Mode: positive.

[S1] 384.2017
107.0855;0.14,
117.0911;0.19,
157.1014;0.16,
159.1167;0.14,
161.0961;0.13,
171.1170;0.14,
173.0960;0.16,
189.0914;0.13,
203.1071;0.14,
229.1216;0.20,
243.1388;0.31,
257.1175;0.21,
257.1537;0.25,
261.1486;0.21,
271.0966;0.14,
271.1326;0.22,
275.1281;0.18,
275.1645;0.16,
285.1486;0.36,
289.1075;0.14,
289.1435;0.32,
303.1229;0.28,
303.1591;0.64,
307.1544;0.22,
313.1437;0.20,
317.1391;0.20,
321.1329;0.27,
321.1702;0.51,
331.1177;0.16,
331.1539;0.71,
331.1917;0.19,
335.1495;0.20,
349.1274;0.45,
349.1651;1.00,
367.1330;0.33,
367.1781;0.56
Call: Fragments: 349.1651 C19H25O6+, 331.1539 C19H23O5+, 321.1702 C18H25O5+, 303.1591 C18H23O4+. Likely formula C19H26O7 ([M+NH4]+, ion C19H30NO7+). (p = 0.97). It comes off at 6.1 min.

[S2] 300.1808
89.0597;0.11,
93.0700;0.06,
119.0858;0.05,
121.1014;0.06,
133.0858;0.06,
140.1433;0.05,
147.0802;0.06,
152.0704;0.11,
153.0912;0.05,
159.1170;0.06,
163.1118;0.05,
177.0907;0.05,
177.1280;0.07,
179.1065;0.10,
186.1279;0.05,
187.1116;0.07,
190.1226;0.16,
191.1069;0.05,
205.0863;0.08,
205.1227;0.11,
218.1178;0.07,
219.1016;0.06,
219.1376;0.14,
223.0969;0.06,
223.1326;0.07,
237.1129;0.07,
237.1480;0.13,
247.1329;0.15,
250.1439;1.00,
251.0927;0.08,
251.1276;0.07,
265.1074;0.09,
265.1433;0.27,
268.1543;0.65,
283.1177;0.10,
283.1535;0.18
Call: Fragment formulas: 283.1535 C15H23O5+, 268.1543 C14H22NO4+, 265.1433 C15H21O4+, 250.1439 C14H20NO3+, 247.1329 C15H19O3+, 190.1226 C12H16NO+. Composition C15H26NO5+; not identified further. (p = 1.00). It comes off at 6.1 min.

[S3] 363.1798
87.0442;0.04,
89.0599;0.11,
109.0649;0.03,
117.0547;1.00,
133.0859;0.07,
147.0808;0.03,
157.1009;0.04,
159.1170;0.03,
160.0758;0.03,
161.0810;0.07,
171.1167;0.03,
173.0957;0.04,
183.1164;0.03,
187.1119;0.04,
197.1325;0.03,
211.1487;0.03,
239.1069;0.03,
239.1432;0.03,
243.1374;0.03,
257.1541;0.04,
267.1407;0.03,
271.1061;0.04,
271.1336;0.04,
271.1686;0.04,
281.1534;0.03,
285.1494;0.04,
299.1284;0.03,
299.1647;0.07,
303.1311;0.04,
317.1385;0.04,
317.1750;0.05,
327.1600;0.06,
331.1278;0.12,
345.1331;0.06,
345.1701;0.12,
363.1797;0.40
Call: Peaks explained: 345.1701 C20H25O5+, 117.0547 C5H9O3+, 89.0599 C4H9O2+. Composition C20H27O6+; not identified further. (p = 1.00). It comes off at 6.1 min.

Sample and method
Source given for the study: environmental samples
Instrument: Q Exactive
Study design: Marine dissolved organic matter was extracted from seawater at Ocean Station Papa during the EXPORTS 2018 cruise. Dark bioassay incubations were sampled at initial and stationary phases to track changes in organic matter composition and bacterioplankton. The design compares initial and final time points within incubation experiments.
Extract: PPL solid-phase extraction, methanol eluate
Setting: dark incubation experiment
Material: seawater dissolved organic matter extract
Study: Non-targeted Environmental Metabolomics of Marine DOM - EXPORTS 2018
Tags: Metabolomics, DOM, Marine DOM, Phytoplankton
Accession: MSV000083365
